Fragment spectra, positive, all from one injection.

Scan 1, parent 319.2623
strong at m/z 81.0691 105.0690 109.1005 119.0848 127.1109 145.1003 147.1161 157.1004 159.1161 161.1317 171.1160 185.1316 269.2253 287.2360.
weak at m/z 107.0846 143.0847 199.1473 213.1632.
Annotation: The ion is C21H35O2+. (p = 1.00). It comes off at 758 s.
Assigned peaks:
m/z 287.2360 C20H31O+
m/z 269.2253 C20H29+
m/z 161.1317 C12H17+
m/z 119.0848 C9H11+
m/z 109.1005 C8H13+
m/z 107.0846 C8H11+
m/z 105.0690 C8H9+
m/z 81.0691 C6H9+

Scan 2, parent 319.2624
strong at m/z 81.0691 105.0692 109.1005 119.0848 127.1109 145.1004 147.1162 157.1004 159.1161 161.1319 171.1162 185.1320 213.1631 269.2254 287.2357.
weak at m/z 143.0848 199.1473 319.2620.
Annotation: The ion is C21H35O2+. (p = 1.00). It comes off at 759 s.
Assigned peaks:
m/z 319.2620 C21H35O2+ precursor
m/z 287.2357 C20H31O+
m/z 269.2254 C20H29+
m/z 161.1319 C12H17+
m/z 119.0848 C9H11+
m/z 109.1005 C8H13+
m/z 105.0692 C8H9+
m/z 81.0691 C6H9+

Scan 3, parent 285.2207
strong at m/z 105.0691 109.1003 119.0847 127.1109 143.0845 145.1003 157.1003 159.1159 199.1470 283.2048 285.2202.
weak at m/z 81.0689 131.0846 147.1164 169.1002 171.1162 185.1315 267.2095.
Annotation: The ion is C20H29O+. (p = 1.00). It comes off at 759 s.
Assigned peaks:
m/z 285.2202 C20H29O+ precursor
m/z 267.2095 C20H27+
m/z 119.0847 C9H11+
m/z 109.1003 C8H13+
m/z 105.0691 C8H9+
m/z 81.0689 C6H9+

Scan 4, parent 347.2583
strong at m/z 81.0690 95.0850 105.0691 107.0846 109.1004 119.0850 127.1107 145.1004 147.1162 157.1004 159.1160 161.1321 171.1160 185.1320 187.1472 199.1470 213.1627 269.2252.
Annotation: The ion is C22H35O3+. Likely class: Prenol lipids. (p = 1.00). It comes off at 760 s.
Assigned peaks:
m/z 269.2252 C20H29+
m/z 213.1627 C16H21+
m/z 161.1321 C12H17+
m/z 119.0850 C9H11+
m/z 109.1004 C8H13+
m/z 107.0846 C8H11+
m/z 105.0691 C8H9+
m/z 95.0850 C7H11+
m/z 81.0690 C6H9+

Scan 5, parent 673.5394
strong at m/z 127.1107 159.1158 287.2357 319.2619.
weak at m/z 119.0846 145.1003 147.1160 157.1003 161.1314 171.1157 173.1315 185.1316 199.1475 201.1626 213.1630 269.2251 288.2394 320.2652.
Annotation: The ion is C42H73O6+. (p = 0.97). It comes off at 760 s.
Assigned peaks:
m/z 319.2619 C21H35O2+
m/z 287.2357 C20H31O+
m/z 269.2251 C20H29+
m/z 213.1630 C16H21+
m/z 201.1626 C15H21+
m/z 161.1314 C12H17+
m/z 119.0846 C9H11+

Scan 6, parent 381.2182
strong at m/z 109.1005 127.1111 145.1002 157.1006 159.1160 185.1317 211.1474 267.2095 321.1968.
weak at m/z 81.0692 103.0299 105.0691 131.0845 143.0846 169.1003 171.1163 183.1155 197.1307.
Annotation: Ion C21H34O4P+; neutral C21H33O4P, RDBE 6; structure open. It comes off at 761 s.
Assigned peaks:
m/z 267.2095 C20H27+
m/z 109.1005 C8H13+
m/z 105.0691 C8H9+
m/z 81.0692 C6H9+

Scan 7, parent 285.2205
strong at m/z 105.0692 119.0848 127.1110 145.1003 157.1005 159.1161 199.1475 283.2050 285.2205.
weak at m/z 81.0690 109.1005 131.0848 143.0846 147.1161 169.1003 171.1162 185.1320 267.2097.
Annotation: The ion is C20H29O+. (p = 1.00). It comes off at 762 s.
Assigned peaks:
m/z 285.2205 C20H29O+ precursor
m/z 267.2097 C20H27+
m/z 119.0848 C9H11+
m/z 109.1005 C8H13+
m/z 105.0692 C8H9+
m/z 81.0690 C6H9+

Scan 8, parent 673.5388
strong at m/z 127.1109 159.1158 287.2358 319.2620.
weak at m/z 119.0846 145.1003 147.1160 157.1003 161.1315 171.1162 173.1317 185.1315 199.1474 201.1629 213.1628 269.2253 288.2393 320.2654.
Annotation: The ion is C42H73O6+. (p = 0.97). It comes off at 763 s.
Assigned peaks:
m/z 319.2620 C21H35O2+
m/z 287.2358 C20H31O+
m/z 269.2253 C20H29+
m/z 213.1628 C16H21+
m/z 201.1629 C15H21+
m/z 161.1315 C12H17+
m/z 119.0846 C9H11+

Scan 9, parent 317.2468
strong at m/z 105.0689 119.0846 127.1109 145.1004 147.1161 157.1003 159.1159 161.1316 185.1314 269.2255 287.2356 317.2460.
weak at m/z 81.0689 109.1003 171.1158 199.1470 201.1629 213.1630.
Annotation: The ion is C21H33O2+. (p = 1.00). It comes off at 763 s.
Assigned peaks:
m/z 317.2460 C21H33O2+ precursor
m/z 287.2356 C20H31O+
m/z 269.2255 C20H29+
m/z 213.1630 C16H21+
m/z 201.1629 C15H21+
m/z 161.1316 C12H17+
m/z 119.0846 C9H11+
m/z 109.1003 C8H13+
m/z 105.0689 C8H9+
m/z 81.0689 C6H9+

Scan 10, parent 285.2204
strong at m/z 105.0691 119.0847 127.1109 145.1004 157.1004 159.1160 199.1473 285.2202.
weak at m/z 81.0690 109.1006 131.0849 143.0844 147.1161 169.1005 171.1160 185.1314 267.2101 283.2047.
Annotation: The ion is C20H29O+. (p = 1.00). It comes off at 764 s.
Assigned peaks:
m/z 285.2202 C20H29O+ precursor
m/z 267.2101 C20H27+
m/z 119.0847 C9H11+
m/z 109.1006 C8H13+
m/z 105.0691 C8H9+
m/z 81.0690 C6H9+

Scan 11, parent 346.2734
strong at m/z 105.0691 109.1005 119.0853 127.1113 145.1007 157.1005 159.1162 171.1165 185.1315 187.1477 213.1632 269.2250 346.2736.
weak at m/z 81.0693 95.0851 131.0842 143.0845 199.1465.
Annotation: The ion is C22H36NO2+. (p = 1.00). It comes off at 764 s.
Assigned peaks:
m/z 346.2736 C22H36NO2+ precursor
m/z 269.2250 C20H29+
m/z 213.1632 C16H21+
m/z 119.0853 C9H11+
m/z 109.1005 C8H13+
m/z 105.0691 C8H9+
m/z 95.0851 C7H11+
m/z 81.0693 C6H9+

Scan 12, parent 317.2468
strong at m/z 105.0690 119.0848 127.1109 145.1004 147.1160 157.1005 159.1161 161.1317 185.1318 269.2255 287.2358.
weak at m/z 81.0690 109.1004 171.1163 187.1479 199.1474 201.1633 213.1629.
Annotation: The ion is C21H33O2+. (p = 1.00). It comes off at 764 s.
Assigned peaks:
m/z 287.2358 C20H31O+
m/z 269.2255 C20H29+
m/z 213.1629 C16H21+
m/z 201.1633 C15H21+
m/z 161.1317 C12H17+
m/z 119.0848 C9H11+
m/z 109.1004 C8H13+
m/z 105.0690 C8H9+
m/z 81.0690 C6H9+

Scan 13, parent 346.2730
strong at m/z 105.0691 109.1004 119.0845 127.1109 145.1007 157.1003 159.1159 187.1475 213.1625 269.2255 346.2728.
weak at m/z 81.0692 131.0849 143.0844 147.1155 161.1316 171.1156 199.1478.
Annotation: The ion is C22H36NO2+. (p = 1.00). It comes off at 765 s.
Assigned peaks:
m/z 346.2728 C22H36NO2+ precursor
m/z 269.2255 C20H29+
m/z 213.1625 C16H21+
m/z 161.1316 C12H17+
m/z 119.0845 C9H11+
m/z 109.1004 C8H13+
m/z 105.0691 C8H9+
m/z 81.0692 C6H9+

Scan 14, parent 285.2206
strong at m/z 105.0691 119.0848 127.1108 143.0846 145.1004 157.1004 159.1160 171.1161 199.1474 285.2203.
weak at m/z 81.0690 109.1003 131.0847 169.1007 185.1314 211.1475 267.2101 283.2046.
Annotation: The ion is C20H29O+. (p = 1.00). It comes off at 766 s.
Assigned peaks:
m/z 285.2203 C20H29O+ precursor
m/z 267.2101 C20H27+
m/z 119.0848 C9H11+
m/z 109.1003 C8H13+
m/z 105.0691 C8H9+
m/z 81.0690 C6H9+

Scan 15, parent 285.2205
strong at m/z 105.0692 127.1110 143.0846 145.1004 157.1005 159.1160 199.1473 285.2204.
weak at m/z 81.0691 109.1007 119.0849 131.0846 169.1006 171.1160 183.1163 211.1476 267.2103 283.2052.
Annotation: The ion is C20H29O+. (p = 1.00). It comes off at 768 s.
Assigned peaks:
m/z 285.2204 C20H29O+ precursor
m/z 267.2103 C20H27+
m/z 119.0849 C9H11+
m/z 109.1007 C8H13+
m/z 105.0692 C8H9+
m/z 81.0691 C6H9+

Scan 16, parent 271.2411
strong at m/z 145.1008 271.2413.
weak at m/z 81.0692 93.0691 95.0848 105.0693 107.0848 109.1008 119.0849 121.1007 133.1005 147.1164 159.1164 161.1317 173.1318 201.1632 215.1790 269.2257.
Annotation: The ion is C20H31+. (p = 1.00). It comes off at 768 s.
Assigned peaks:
m/z 271.2413 C20H31+ precursor
m/z 215.1790 C16H23+
m/z 201.1632 C15H21+
m/z 161.1317 C12H17+
m/z 119.0849 C9H11+
m/z 109.1008 C8H13+
m/z 107.0848 C8H11+
m/z 105.0693 C8H9+
m/z 95.0848 C7H11+
m/z 93.0691 C7H9+
m/z 81.0692 C6H9+

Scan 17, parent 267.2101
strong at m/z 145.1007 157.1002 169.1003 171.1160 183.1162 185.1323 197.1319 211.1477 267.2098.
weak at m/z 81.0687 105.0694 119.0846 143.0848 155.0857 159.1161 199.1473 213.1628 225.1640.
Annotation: The ion is C20H27+. (p = 1.00). It comes off at 768 s.
Assigned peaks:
m/z 267.2098 C20H27+ precursor
m/z 225.1640 C17H21+
m/z 213.1628 C16H21+
m/z 155.0857 C12H11+
m/z 119.0846 C9H11+
m/z 105.0694 C8H9+

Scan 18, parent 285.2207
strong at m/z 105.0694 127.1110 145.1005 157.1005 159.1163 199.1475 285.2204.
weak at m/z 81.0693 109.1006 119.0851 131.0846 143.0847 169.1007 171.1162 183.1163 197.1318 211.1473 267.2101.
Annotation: The ion is C20H29O+. (p = 1.00). It comes off at 769 s.
Assigned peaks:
m/z 285.2204 C20H29O+ precursor
m/z 267.2101 C20H27+
m/z 119.0851 C9H11+
m/z 109.1006 C8H13+
m/z 105.0694 C8H9+
m/z 81.0693 C6H9+

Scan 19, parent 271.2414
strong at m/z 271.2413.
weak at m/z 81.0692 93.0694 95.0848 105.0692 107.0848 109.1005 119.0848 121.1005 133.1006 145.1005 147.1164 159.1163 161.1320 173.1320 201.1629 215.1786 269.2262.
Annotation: The ion is C20H31+. (p = 1.00). It comes off at 769 s.
Assigned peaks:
m/z 271.2413 C20H31+ precursor
m/z 215.1786 C16H23+
m/z 201.1629 C15H21+
m/z 161.1320 C12H17+
m/z 119.0848 C9H11+
m/z 109.1005 C8H13+
m/z 107.0848 C8H11+
m/z 105.0692 C8H9+
m/z 95.0848 C7H11+
m/z 93.0694 C7H9+
m/z 81.0692 C6H9+

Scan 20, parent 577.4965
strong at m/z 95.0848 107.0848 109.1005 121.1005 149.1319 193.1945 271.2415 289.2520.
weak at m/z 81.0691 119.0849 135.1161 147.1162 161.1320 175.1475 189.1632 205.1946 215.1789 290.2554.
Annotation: The ion is C40H65O2+. (p = 0.99). It comes off at 769 s.
Assigned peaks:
m/z 289.2520 C20H33O+
m/z 271.2415 C20H31+
m/z 215.1789 C16H23+
m/z 205.1946 C15H25+
m/z 193.1945 C14H25+
m/z 189.1632 C14H21+
m/z 175.1475 C13H19+
m/z 161.1320 C12H17+
m/z 149.1319 C11H17+
m/z 135.1161 C10H15+
m/z 119.0849 C9H11+
m/z 109.1005 C8H13+
m/z 107.0848 C8H11+
m/z 95.0848 C7H11+
m/z 81.0691 C6H9+

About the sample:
Species: Dictyota pinnatifida
Instrument: impact II
Preparation in this study: Organic extracts (MeOH; BuOH and EtOAc fractions of Dichothrix) analyzed by LC-MS/MS on a Bruker impact II.
Project: Sea Urchin Feeding studies
